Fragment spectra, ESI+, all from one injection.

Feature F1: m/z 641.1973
strong (>30%): 314.084 [C11H17NNaO8+] 332.094 [C11H19NNaO9+]
medium (5-30%): 184.045 [C4H10NO7+] 202.056 [C4H12NO8+] 244.066 [C6H14NO9+] 415.119 [C13H23N2O13+] 433.130
weak (<5%): 225.072 [C6H13N2O7+] 231.035 [C5H11O10+] 254.049 272.076 285.093 295.077 296.074 345.113
-> The ion is C22H38N2NaO18+. This ion alone may not settle the call. RT 104 s.

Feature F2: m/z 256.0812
strong (>30%): 121.028 [C7H5O2+ (loss of C4H9NO4)] 197.044 [C9H9O5+ (loss of C2H5NO)]
medium (5-30%): 60.045 [C2H6NO+ (loss of C9H8O5)] 120.044 [C7H6NO+ (loss of C4H8O5)] 123.044 [C7H7O2+ (loss of C4H7NO4)] 150.055 [C8H8NO2+ (loss of C3H6O4)] 151.039 [C8H7O3+ (loss of C3H7NO3)] 166.050 [C8H8NO3+ (loss of C3H6O3)] 167.034 [C8H7O4+ (loss of C3H7NO2)] 168.065 [C8H10NO3+ (loss of C3H4O3)] 178.050 [C9H8NO3+ (loss of C2H6O3)] 179.034 [C9H7O4+ (loss of C2H7NO2)] 196.060 [C9H10NO4+ (loss of C2H4O2)] 210.076 214.071 [C9H12NO5+ (loss of C2H2O)] 238.071 [C11H12NO5+ (loss of H2O)] 256.081 [C11H14NO6+ (precursor)]
weak (<5%): 95.049 [C6H7O+ (loss of C5H7NO5)] 122.060 [C7H8NO+ (loss of C4H6O5)] 132.044 [C8H6NO+ (loss of C3H8O5)] 138.055 [C7H8NO2+ (loss of C4H6O4)] 182.081
-> Level 3: related to the [M+H-2H2O]+ ion of N-acetylneuraminate, CC(=O)NC1C(O)CC(O)(C(=O)O)OC1C(O)C(O)CO, with -H2O (-18.0106 Da). 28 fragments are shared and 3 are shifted. That gives C11H14NO6+. The formula is firmer than the structure. RT 104 s.

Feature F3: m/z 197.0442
strong (>30%): 95.049 [C6H7O+ (loss of C3H2O4)] 123.044 [C7H7O2+ (loss of C2H2O3)] 151.039 [C8H7O3+ (loss of CH2O2)] 197.045 [C9H9O5+ (precursor)]
medium (5-30%): 55.018 [C3H3O+ (loss of C6H6O4)] 67.054 [C5H7+ (loss of C4H2O5)] 79.054 [C6H7+ (loss of C3H2O5)] 81.033 [C5H5O+ (loss of C4H4O4)] 97.028 [C5H5O2+ (loss of C4H4O3)] 107.049 [C7H7O+ (loss of C2H2O4)] 109.028 [C6H5O2+ (loss of C3H4O3)] 121.028 [C7H5O2+ (loss of C2H4O3)] 125.023 [C6H5O3+ (loss of C3H4O2)] 133.028 [C8H5O2+ (loss of CH2O2 + H2O)] 139.039 [C7H7O3+ (loss of C2H2O2)] 179.034 [C9H7O4+ (loss of H2O)]
weak (<5%): 83.013 85.028 [C4H5O2+ (loss of C5H4O3)] 95.013 105.034 [C7H5O+ (loss of C2H4O4)] 111.044 167.034 [C8H7O4+ (loss of CH2O)]
-> The ion is C9H9O5+. Possibly formed in the source. Co-elutes with F2, which gives this ion as a fragment: possibly formed in the source. RT 105 s.

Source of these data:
Organism: Homo sapiens
Sample: method: LC-MS/MS positive, data-dependent MS2 setting IE0; material: meconium
Dataset: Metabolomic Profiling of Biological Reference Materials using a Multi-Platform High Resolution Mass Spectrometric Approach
Keywords: Metabolomics, Biofluid
Repository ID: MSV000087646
